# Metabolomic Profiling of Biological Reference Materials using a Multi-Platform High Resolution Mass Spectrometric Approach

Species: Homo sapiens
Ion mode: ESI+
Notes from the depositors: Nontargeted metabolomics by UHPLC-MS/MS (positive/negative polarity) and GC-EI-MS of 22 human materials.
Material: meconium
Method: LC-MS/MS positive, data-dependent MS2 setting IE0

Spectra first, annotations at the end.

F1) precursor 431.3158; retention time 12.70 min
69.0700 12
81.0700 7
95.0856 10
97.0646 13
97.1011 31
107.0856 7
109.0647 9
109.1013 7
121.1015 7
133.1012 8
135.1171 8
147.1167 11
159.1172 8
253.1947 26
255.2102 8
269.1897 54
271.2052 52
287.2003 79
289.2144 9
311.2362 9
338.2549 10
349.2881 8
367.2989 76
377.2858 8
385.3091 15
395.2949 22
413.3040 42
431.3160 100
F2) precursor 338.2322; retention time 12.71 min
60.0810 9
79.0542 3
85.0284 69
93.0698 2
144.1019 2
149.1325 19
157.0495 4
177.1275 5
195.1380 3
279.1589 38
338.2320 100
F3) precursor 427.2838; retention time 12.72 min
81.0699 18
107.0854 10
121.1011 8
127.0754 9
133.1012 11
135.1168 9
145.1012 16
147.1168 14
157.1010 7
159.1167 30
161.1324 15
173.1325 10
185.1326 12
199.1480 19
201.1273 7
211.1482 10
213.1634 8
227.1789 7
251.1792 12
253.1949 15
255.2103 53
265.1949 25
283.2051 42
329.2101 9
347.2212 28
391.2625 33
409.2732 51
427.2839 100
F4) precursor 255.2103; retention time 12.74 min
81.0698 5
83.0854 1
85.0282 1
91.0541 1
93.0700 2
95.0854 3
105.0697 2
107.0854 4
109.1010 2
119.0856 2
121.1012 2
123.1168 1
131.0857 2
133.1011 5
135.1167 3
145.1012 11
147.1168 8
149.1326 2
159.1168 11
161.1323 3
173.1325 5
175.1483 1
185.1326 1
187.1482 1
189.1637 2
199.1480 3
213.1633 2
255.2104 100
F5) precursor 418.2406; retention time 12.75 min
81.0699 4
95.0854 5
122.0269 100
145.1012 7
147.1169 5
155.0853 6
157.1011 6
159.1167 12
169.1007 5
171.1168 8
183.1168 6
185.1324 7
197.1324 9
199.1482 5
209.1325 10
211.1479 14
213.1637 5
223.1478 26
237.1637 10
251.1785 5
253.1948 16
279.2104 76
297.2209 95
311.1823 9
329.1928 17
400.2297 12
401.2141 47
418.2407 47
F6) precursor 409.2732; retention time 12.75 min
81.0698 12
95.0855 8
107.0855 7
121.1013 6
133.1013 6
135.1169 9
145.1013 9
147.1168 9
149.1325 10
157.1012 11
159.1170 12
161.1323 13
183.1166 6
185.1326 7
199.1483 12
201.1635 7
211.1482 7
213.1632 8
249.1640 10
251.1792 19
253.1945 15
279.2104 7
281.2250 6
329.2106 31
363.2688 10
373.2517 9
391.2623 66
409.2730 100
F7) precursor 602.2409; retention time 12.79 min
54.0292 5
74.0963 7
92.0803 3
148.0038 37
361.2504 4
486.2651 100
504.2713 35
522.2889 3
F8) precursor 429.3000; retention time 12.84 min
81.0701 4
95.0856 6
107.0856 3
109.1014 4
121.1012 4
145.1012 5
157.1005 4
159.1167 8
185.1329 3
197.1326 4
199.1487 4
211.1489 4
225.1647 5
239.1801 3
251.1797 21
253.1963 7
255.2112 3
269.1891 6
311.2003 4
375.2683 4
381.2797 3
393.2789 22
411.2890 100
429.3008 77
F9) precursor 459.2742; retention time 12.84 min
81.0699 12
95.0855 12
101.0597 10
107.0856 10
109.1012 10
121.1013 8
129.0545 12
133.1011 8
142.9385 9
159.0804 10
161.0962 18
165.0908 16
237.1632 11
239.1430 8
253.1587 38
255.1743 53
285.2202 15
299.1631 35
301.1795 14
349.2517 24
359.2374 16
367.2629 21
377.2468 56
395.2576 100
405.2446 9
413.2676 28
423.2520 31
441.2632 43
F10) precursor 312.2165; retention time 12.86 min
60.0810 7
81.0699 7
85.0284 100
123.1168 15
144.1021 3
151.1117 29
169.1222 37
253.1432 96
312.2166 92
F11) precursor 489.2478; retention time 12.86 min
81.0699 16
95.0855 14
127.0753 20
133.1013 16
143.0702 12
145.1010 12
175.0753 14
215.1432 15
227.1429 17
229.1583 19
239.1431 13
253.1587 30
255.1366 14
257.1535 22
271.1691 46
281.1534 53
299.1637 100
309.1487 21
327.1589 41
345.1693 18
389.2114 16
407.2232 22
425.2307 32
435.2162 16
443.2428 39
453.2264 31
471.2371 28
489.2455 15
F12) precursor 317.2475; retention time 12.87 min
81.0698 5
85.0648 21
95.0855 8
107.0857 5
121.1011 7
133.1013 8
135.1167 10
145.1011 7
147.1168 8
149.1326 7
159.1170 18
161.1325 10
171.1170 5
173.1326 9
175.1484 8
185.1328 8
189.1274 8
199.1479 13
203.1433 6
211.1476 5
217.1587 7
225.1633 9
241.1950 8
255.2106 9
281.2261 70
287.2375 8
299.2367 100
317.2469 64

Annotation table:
F1 (431.3158): Ion formula C27H43O4+; adduct and structure open. Likely class: Steroids and steroid derivatives.
Peak assignments: 69.0700 C5H9+; 81.0700 C6H9+; 95.0856 C7H11+; 97.0646 C6H9O+; 97.1011 C7H13+; 107.0856 C8H11+; 109.0647 C7H9O+; 109.1013 C8H13+; 121.1015 C9H13+; 133.1012 C10H13+; 135.1171 C10H15+; 147.1167 C11H15+; 159.1172 C12H15+; 253.1947 C19H25+ loss of C8H18O4; 255.2102 C19H27+ loss of C8H16O4; 269.1897 C19H25O+ loss of C8H18O3; 271.2052 C19H27O+ loss of C8H16O3; 287.2003 C19H27O2+ loss of C8H16O2; 311.2362 C22H31O+ loss of C5H12O3; 349.2881 C26H37+ loss of CH6O4; 367.2989 C26H39O+ loss of CH2O2 + H2O; 385.3091 C26H41O2+ loss of CH2O2; 395.2949 C27H39O2+ loss of 2 H2O; 413.3040 C27H41O3+ loss of H2O; 431.3160 C27H43O4+ (precursor)
F2 (338.2322): acylcarnitine; CAR 12:3; C19H31NO4; [M+H]+.
Peak assignments: 60.0810 C3H10N+; 79.0542 C6H7+; 85.0284 C4H5O2+; 149.1325 C11H17+ loss of C8H15NO4; 157.0495 C7H9O4+ loss of C12H23N; 177.1275 C12H17O+ loss of C7H15NO3; 195.1380 C12H19O2+ loss of C7H13NO2; 279.1589 C16H23O4+ loss of C3H9N; 338.2320 C19H32NO4+ (precursor)
F3 (427.2838): Ion formula C27H39O4+; adduct and structure open. Likely class: Steroids and steroid derivatives.
Peak assignments: 81.0699 C6H9+; 107.0854 C8H11+; 121.1011 C9H13+; 127.0754 C7H11O2+; 133.1012 C10H13+; 135.1168 C10H15+; 145.1012 C11H13+; 147.1168 C11H15+; 157.1010 C12H13+; 159.1167 C12H15+; 161.1324 C12H17+; 173.1325 C13H17+; 185.1326 C14H17+; 199.1480 C15H19+; 201.1273 C14H17O+; 211.1482 C16H19+; 213.1634 C16H21+; 227.1789 C17H23+; 251.1792 C19H23+ loss of C8H16O4; 253.1949 C19H25+ loss of C8H14O4; 255.2103 C19H27+ loss of C8H12O4; 265.1949 C20H25+ loss of C7H14O4; 283.2051 C20H27O+ loss of C7H12O3; 329.2101 C21H29O3+ loss of C6H10O; 347.2212 C21H31O4+ loss of C6H8; 391.2625 C27H35O2+ loss of 2 H2O; 409.2732 C27H37O3+ loss of H2O; 427.2839 C27H39O4+ (precursor)
F4 (255.2103): Ion formula C19H27+; adduct and structure open. Likely class: Steroids and steroid derivatives. Possibly formed in the source. May be an in-source fragment of F3.
Peak assignments: 81.0698 C6H9+ loss of C13H18; 83.0854 C6H11+ loss of C13H16; 91.0541 C7H7+ loss of C12H20; 93.0700 C7H9+ loss of C12H18; 95.0854 C7H11+ loss of C12H16; 105.0697 C8H9+ loss of C11H18; 107.0854 C8H11+ loss of C11H16; 109.1010 C8H13+ loss of C11H14; 119.0856 C9H11+ loss of C10H16; 121.1012 C9H13+ loss of C10H14; 123.1168 C9H15+ loss of C10H12; 131.0857 C10H11+ loss of C9H16; 133.1011 C10H13+ loss of C9H14; 135.1167 C10H15+ loss of C9H12; 145.1012 C11H13+ loss of C8H14; 147.1168 C11H15+ loss of C8H12; 149.1326 C11H17+ loss of C8H10; 159.1168 C12H15+ loss of C7H12; 161.1323 C12H17+ loss of C7H10; 173.1325 C13H17+ loss of C6H10; 175.1483 C13H19+ loss of C6H8; 185.1326 C14H17+ loss of C5H10; 187.1482 C14H19+ loss of C5H8; 189.1637 C14H21+ loss of C5H6; 199.1480 C15H19+ loss of C4H8; 213.1633 C16H21+ loss of C3H6; 255.2104 C19H27+ (precursor)
F5 (418.2406): Ion formula C24H36NO3S+; adduct and structure open.
Peak assignments: 95.0854 C7H11+; 122.0269 C3H8NO2S+; 145.1012 C11H13+; 147.1169 C11H15+; 155.0853 C12H11+; 157.1011 C12H13+; 159.1167 C12H15+; 169.1007 C13H13+; 171.1168 C13H15+; 183.1168 C14H15+; 185.1324 C14H17+; 197.1324 C15H17+; 199.1482 C15H19+; 209.1325 C16H17+; 211.1479 C16H19+; 213.1637 C16H21+; 223.1478 C17H19+ loss of C7H17NO3S; 237.1637 C18H21+ loss of C6H15NO3S; 251.1785 C19H23+ loss of C5H13NO3S; 253.1948 C19H25+ loss of C5H11NO3S; 279.2104 C21H27+ loss of C3H9NO3S; 297.2209 C21H29O+ loss of C3H7NO2S; 311.1823 C21H27S+ loss of C3H9NO3; 329.1928 C21H29OS+ loss of C3H7NO2; 400.2297 C24H34NO2S+ loss of H2O; 401.2141 C24H33O3S+ loss of NH3; 418.2407 C24H36NO3S+ (precursor)
F6 (409.2732): Ion formula C27H37O3+; adduct and structure open. Possibly an in-source product of F3.
Peak assignments: 81.0698 C6H9+; 95.0855 C7H11+; 107.0855 C8H11+; 121.1013 C9H13+; 133.1013 C10H13+; 135.1169 C10H15+; 145.1013 C11H13+; 147.1168 C11H15+; 149.1325 C11H17+; 157.1012 C12H13+; 159.1170 C12H15+; 161.1323 C12H17+; 183.1166 C14H15+; 185.1326 C14H17+; 199.1483 C15H19+; 201.1635 C15H21+; 211.1482 C16H19+ loss of C11H18O3; 213.1632 C16H21+ loss of C11H16O3; 249.1640 C19H21+ loss of C8H16O3; 251.1792 C19H23+ loss of C8H14O3; 253.1945 C19H25+ loss of C8H12O3; 279.2104 C21H27+ loss of C6H10O3; 329.2106 C21H29O3+ loss of C6H8; 363.2688 C26H35O+ loss of CH2O2; 373.2517 C27H33O+ loss of 2 H2O; 391.2623 C27H35O2+ loss of H2O; 409.2730 C27H37O3+ (precursor)
F7 (602.2409): Likely formula C26H45NO9S2 ([M+Na]+, ion C26H45NNaO9S2+). Likely class: Steroids and steroid derivatives.
Possible structures for C26H45NO9S2 [M+Na]+ (probability): Taurochenodeoxycholic acid 7-sulfate, CC(CCC(=O)NCCS(=O)(=O)O)C1CCC2C3C(OS(=O)(=O)O)CC4CC(O)CCC4(C)C3CCC12C, p=0.05; Taurochenodeoxycholic acid 3-sulfate, CC(CCC(=O)NCCS(=O)(=O)O)C1CCC2C3C(O)CC4CC(OS(=O)(=O)O)CCC4(C)C3CCC12C, p=0.05; not listed, p=0.90
Peak assignments: 74.0963 C4H12N+; 486.2651 C25H42O7S+•
F8 (429.3000): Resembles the [M+H-H2O]+ spectrum of 12-Ketolithocholic acid (CC(CCC(=O)O)C1CCC2C3CCC4CC(O)CCC4(C)C3CC(=O)C12C, m/z 373.2737); the precursor differs by +C3H4O. That gives C27H41O4+. Treat the relationship as a lead only.
Peak assignments: 81.0701 C6H9+; 95.0856 C7H11+; 107.0856 C8H11+; 109.1014 C8H13+; 121.1012 C9H13+; 145.1012 C11H13+; 159.1167 C12H15+; 185.1329 C14H17+; 199.1487 C15H19+; 211.1489 C16H19+; 255.2112 C19H27+ loss of C8H14O4; 269.1891 C19H25O+ loss of C8H16O3; 311.2003 C21H27O2+ loss of C6H14O2; 375.2683 C27H35O+ loss of 3 H2O; 393.2789 C27H37O2+ loss of 2 H2O; 411.2890 C27H39O3+ loss of H2O; 429.3008 C27H41O4+ (precursor)
F9 (459.2742): Ion formula C27H39O6+; adduct and structure open.
Peak assignments: 81.0699 C6H9+; 95.0855 C7H11+; 101.0597 C5H9O2+; 107.0856 C8H11+; 109.1012 C8H13+; 121.1013 C9H13+; 129.0545 C6H9O3+; 133.1011 C10H13+; 159.0804 C11H11O+; 161.0962 C11H13O+; 165.0908 C10H13O2+; 237.1632 C18H21+; 239.1430 C17H19O+; 253.1587 C18H21O+; 255.1743 C18H23O+; 285.2202 C20H29O+ loss of C7H10O5; 299.1631 C19H23O3+ loss of C8H16O3; 301.1795 C19H25O3+ loss of C8H14O3; 349.2517 C25H33O+ loss of C2H6O5; 359.2374 C26H31O+ loss of CH8O5; 367.2629 C25H35O2+ loss of C2H4O4; 377.2468 C26H33O2+ loss of CH6O4; 395.2576 C26H35O3+ loss of CH2O2 + H2O; 413.2676 C26H37O4+ loss of CH2O2; 423.2520 C27H35O4+ loss of 2 H2O; 441.2632 C27H37O5+ loss of H2O
F10 (312.2165): [M+H]+ of CAR 10:2, C17H29NO4 (rule-based lipid annotation). Double-bond position and branching are not determined.
Peak assignments: 60.0810 C3H10N+; 81.0699 C6H9+; 85.0284 C4H5O2+; 123.1168 C9H15+ loss of C8H15NO4; 151.1117 C10H15O+ loss of C7H15NO3; 169.1222 C10H17O2+ loss of C7H13NO2; 253.1432 C14H21O4+ loss of C3H9N; 312.2166 C17H30NO4+ (precursor)
F11 (489.2478): Ion formula C27H37O8+; adduct and structure open.
Peak assignments: 81.0699 C6H9+; 95.0855 C7H11+; 127.0753 C7H11O2+; 133.1013 C10H13+; 143.0702 C7H11O3+; 145.1010 C11H13+; 175.0753 C11H11O2+; 215.1432 C15H19O+; 227.1429 C16H19O+; 229.1583 C16H21O+; 239.1431 C17H19O+; 253.1587 C18H21O+; 257.1535 C17H21O2+; 271.1691 C18H23O2+; 281.1534 C19H21O2+; 299.1637 C19H23O3+ loss of C8H14O5; 309.1487 C20H21O3+ loss of C7H16O5; 327.1589 C20H23O4+ loss of C7H14O4; 345.1693 C20H25O5+ loss of C7H12O3; 389.2114 C26H29O3+ loss of CH8O5; 407.2232 C26H31O4+ loss of CH6O4; 425.2307 C26H33O5+ loss of CH2O2 + H2O; 435.2162 C27H31O5+ loss of 3 H2O; 443.2428 C26H35O6+ loss of CH2O2; 453.2264 C27H33O6+ loss of 2 H2O; 471.2371 C27H35O7+ loss of H2O; 489.2455 C27H37O8+ (precursor)
F12 (317.2475): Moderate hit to pregnenolone, CC(=O)C1CCC2C3CC=C4CC(O)CCC4(C)C3CCC12C; C21H32O2 as [M+H]+. The formula is firmer than the structure. Class: Lipids and lipid-like molecules / Steroids and steroid derivatives.
Peak assignments: 81.0698 C6H9+; 85.0648 C5H9O+; 95.0855 C7H11+; 107.0857 C8H11+; 121.1011 C9H13+ loss of C12H20O2; 133.1013 C10H13+ loss of C11H20O2; 135.1167 C10H15+ loss of C11H18O2; 145.1011 C11H13+ loss of C10H20O2; 147.1168 C11H15+ loss of C10H18O2; 149.1326 C11H17+ loss of C10H16O2; 159.1170 C12H15+ loss of C9H18O2; 161.1325 C12H17+ loss of C9H16O2; 171.1170 C13H15+ loss of C8H18O2; 173.1326 C13H17+ loss of C8H16O2; 175.1484 C13H19+ loss of C8H14O2; 185.1328 C14H17+ loss of C7H16O2; 199.1479 C15H19+ loss of C6H14O2; 217.1587 C15H21O+ loss of C6H12O; 241.1950 C18H25+ loss of C3H8O2; 255.2106 C19H27+ loss of C2H6O2; 281.2261 C21H29+ loss of 2 H2O; 299.2367 C21H31O+ loss of H2O; 317.2469 C21H33O2+ (precursor)
